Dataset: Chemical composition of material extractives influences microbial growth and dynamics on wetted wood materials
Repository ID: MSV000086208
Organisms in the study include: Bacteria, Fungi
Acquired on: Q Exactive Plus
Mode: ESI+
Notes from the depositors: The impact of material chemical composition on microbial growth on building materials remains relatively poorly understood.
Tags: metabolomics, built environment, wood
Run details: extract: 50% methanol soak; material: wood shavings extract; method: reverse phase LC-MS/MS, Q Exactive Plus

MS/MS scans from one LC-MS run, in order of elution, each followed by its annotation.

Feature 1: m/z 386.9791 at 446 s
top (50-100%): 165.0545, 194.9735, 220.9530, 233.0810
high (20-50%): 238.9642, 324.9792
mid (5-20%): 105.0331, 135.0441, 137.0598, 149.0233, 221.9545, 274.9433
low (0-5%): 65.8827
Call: No confident match or formula.

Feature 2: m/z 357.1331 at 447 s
top (50-100%): 161.0960 [C11H13O+], 249.1845
high (20-50%): 137.0594 [C8H9O2+], 176.1197, 177.0545 [C10H9O3+], 177.0907 [C11H13O2+], 203.0705 [C12H11O3+], 250.1884
mid (5-20%): 118.0775, 123.0440 [C7H7O2+], 149.0232 [C8H5O3+], 160.9738, 162.0992, 167.0705 [C9H11O3+], 178.0943, 187.0753 [C12H11O2+], 217.0864 [C13H13O3+], 261.0908 [C18H13O2+ loss of C2H8O4], 277.0859 [C18H13O3+ loss of C2H8O3], 279.1021 [C18H15O3+ loss of C2H6O3], 307.0961 [C19H15O4+ loss of CH6O2], 309.1099 [C19H17O4+ loss of CH4O2], 339.1211 [C20H19O5+ loss of H2O]
low (0-5%): 105.0698 [C8H9+], 107.0853 [C8H11+], 115.0389, 131.0490 [C9H7O+], 153.0544, 160.1245, 175.0753 [C11H11O2+], 175.1117, 191.0211, 243.0667 [C14H11O4+], 265.0858 [C17H13O3+ loss of C3H8O3], 271.0972, 278.0904
Call: Composition C20H21O6+; not identified further. Estimated probability 0.94.
Possible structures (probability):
- Pluviatilol, COc1cc(C2OCC3C(c4ccc5c(c4)OCO5)OCC23)ccc1O as [M+H]+ (8%)
- 6-hydroxypinoresinol, COc1cc(C2OCC3C2COC3(O)c2ccc(O)c(OC)c2)ccc1O as [M+H-H2O]+ (4%)
- Balanophonin, COc1cc(C2Oc3c(OC)cc(C=CC=O)cc3C2CO)ccc1O as [M+H]+ (4%)
- not listed (84%)

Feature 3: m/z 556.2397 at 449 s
top (50-100%): 137.0595 [C8H9O2+], 187.0750 [C12H11O2+]
high (20-50%): 175.0748 [C11H11O2+], 189.0902 [C12H13O2+], 217.0856 [C13H13O3+], 291.1003 [C19H15O3+], 323.1272, 341.1380
mid (5-20%): 105.0335 [C7H5O+], 279.1020 [C18H15O3+], 311.1268
low (0-5%): 138.0630, 151.0753, 196.9745, 201.0904 [C13H13O2+], 263.1066, 296.1037
Call: COc1cc(C(O)C2COC(c3ccc(OC4OC(CO)C(O)C(O)C4O)c(OC)c3)C2CO)ccc1O or a close isomer (C26H34O12, [M+NH4]+). Likely class: Lignan glycosides. Estimated probability 0.93.
Possible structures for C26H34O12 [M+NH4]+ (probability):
- olivil 4-O-glucopyranoside, COc1cc(CC2(O)COC(c3ccc(OC4OC(CO)C(O)C(O)C4O)c(OC)c3)C2CO)ccc1O (8%)
- COc1cc(C(O)C2COC(c3ccc(OC4OC(CO)C(O)C(O)C4O)c(OC)c3)C2CO)ccc1O (8%)
- Olivil 4'-O-glucoside, COc1cc(C2OCC(O)(Cc3ccc(OC4OC(CO)C(O)C(O)C4O)c(OC)c3)C2CO)ccc1O (6%)
- COc1cc2c(cc1O)CC(O)(CO)C(CO)C2c1ccc(OC2OC(CO)C(O)C(O)C2O)c(OC)c1 (5%)
- Tanegoside (Not validated), COc1cc(C2OCC(C(OC3OC(CO)C(O)C(O)C3O)c3ccc(O)c(OC)c3)C2CO)ccc1O (4%)
- not listed (69%)

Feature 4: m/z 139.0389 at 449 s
top (50-100%): 111.0439 [C6H7O2+ loss of CO], 139.0389 [C7H7O3+ (precursor)]
high (20-50%): 56.9650, 65.0386 [C5H5+ loss of C2H2O3], 83.0491 [C5H7O+ loss of C2O2], 93.0334 [C6H5O+ loss of CH2O2], 93.0696, 98.9612
mid (5-20%): 57.9349, 69.0697, 79.0540, 81.0697, 95.0493 [C6H7O+ loss of CO2], 95.0851, 97.0646, 112.0391, 116.9716, 121.0283 [C7H5O2+ loss of H2O], 121.1011, 122.0237
low (0-5%): 55.0543, 69.0334 [C4H5O+ loss of C3H2O2], 83.0855, 111.0800, 112.0470, 121.0646
Call: Composition C7H7O3+; not identified further. May be an in-source fragment. Estimated probability 1.00.

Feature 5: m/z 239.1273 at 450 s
top (50-100%): 105.0333 [C7H5O+], 159.0440 [C10H7O2+ loss of C3H12O2], 163.0751 [C10H11O2+ loss of C3H8O2]
high (20-50%): 59.0493 [C3H7O+]
mid (5-20%): 91.0540 [C7H7+], 131.0491 [C9H7O+], 149.0237, 165.0541 [C9H9O3+ loss of C4H10O], 175.0753 [C11H11O2+ loss of C2H8O2], 177.0019, 196.9734, 198.9697
low (0-5%): 103.0748 [C5H11O2+], 119.0855, 140.0468, 147.0428, 149.0598 [C9H9O2+ loss of C4H10O2], 161.0598 [C10H9O2+ loss of C3H10O2], 166.9818, 179.0334, 187.0390, 193.0494, 221.0840
Call: Ion C13H19O4+, likely [M+H]+ of C13H18O4; structure open. Estimated probability 0.98.

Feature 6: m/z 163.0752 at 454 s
top (50-100%): 105.0334 [C7H5O+ loss of C3H6O], 131.0490 [C9H7O+ loss of CH4O], 145.0647 [C10H9O+ loss of H2O], 163.0752 [C10H11O2+ (precursor)]
high (20-50%): 57.0702, 89.0596, 117.0693 [C9H9+ loss of CH2O2], 121.0646 [C8H9O+ loss of C2H2O]
mid (5-20%): 55.0544 [C4H7+], 73.0284 [C3H5O2+ loss of C7H6], 73.0647, 75.0259, 83.0856, 84.9597, 103.0539 [C8H7+ loss of C2H4O2], 135.0441 [C8H7O2+ loss of C2H4], 146.0685
low (0-5%): 107.0853 [C8H11+ loss of C2O2], 113.9639, 120.0288, 121.9575, 145.0283
Call: Composition C10H11O2+; not identified further. Estimated probability 1.00.

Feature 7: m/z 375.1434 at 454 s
top (50-100%): 137.0596 [C8H9O2+]
high (20-50%): 203.0701 [C12H11O3+]
mid (5-20%): 131.0489 [C9H7O+], 167.0701 [C9H11O3+], 191.0706 [C11H11O3+], 265.0865 [C17H13O3+], 277.0857 [C18H13O3+ loss of C2H10O4], 297.1113 [C18H17O4+ loss of C2H6O3], 309.1117 [C19H17O4+ loss of CH6O3]
low (0-5%): 138.0629, 151.0386 [C8H7O3+], 161.0593 [C10H9O2+], 175.0752, 237.0917, 249.0912 [C17H13O2+], 267.1017 [C17H15O3+], 279.1019 [C18H15O3+ loss of C2H8O4]
Call: Composition C20H23O7+; not identified further. Estimated probability 0.99.
Possible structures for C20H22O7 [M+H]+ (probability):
- Nortrachelogenin, COc1cc(CC2COC(=O)C2(O)Cc2ccc(O)c(OC)c2)ccc1O (6%)
- COc1cc(C2OCC3(OC3c3ccc(O)c(OC)c3)C2CO)ccc1O (4%)
- not listed (90%)

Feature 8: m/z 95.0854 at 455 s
top (50-100%): 67.0543 [C5H7+ loss of C2H4], 95.0854 [C7H11+ (precursor)]
high (20-50%): 77.0383
mid (5-20%): 55.0545 [C4H7+ loss of C3H4], 62.0239, 68.0496, 77.9597, 93.0697
low (0-5%): 64.8848
Call: Composition C7H11+; not identified further. May be an in-source fragment. Estimated probability 0.99.

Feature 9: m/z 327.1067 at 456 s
top (50-100%): 165.0545 [C9H9O3+]
high (20-50%): 98.9840
mid (5-20%): 69.0335 [C4H5O+], 75.0259, 81.0334 [C5H5O+], 99.0439 [C5H7O2+], 137.0598 [C8H9O2+], 139.0750 [C8H11O2+], 183.0658 [C9H11O4+]
low (0-5%): 187.0750
Call: Composition C15H19O8+; not identified further. Estimated probability 1.00.

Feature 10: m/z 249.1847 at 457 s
top (50-100%): 161.0958 [C11H13O+ loss of C5H12O]
high (20-50%): 118.0775
mid (5-20%): 133.1011 [C10H13+], 160.1245, 162.0984
low (0-5%): 133.0647, 176.1194
Call: Composition C16H25O2+; not identified further. May be an in-source fragment. Estimated probability 0.98.

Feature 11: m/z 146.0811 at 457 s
top (50-100%): 100.0756 [C5H10NO+ loss of CH2O2], 146.0810 [C6H12NO3+ (precursor)]
mid (5-20%): 73.0646 [C4H9O+ loss of C2H3NO2], 82.0648 [C5H8N+ loss of CH2O2 + H2O], 96.9608, 103.9553, 104.0087, 105.9537, 122.0188, 124.0150, 128.0708 [C6H10NO2+ loss of H2O], 128.9505
low (0-5%): 69.0696, 75.0258, 91.0541, 101.0596, 101.0790, 102.0367, 117.0698, 119.0496
Call: Ion C6H12NO3+, likely [M+H]+ of C6H11NO3; structure open. Estimated probability 0.93.

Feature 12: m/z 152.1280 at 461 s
top (50-100%): 73.0647 [C4H9O+ loss of C2H9NO2], 89.0596 [C4H9O2+ loss of C2H9NO]
high (20-50%): 117.0908 [C6H13O2+ loss of H2O + NH3], 135.1014 [C6H15O3+ loss of NH3]
mid (5-20%): 59.0494 [C3H7O+ loss of C3H11NO2], 74.0680, 93.0697, 102.9939, 107.0854, 109.0648, 111.9683, 111.9992, 121.0043, 125.0597
low (0-5%): 81.0697, 93.0334, 93.9887, 109.1010, 111.0438
Call: Ion C6H18NO3+, likely [M+NH4]+ of C6H14O3; structure open. Likely class: Organooxygen compounds. Estimated probability 0.99.
Possible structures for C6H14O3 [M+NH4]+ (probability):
- 2-(2-Ethoxyethoxy)ethanol, CCOCCOCCO (63%)
- not listed (37%)
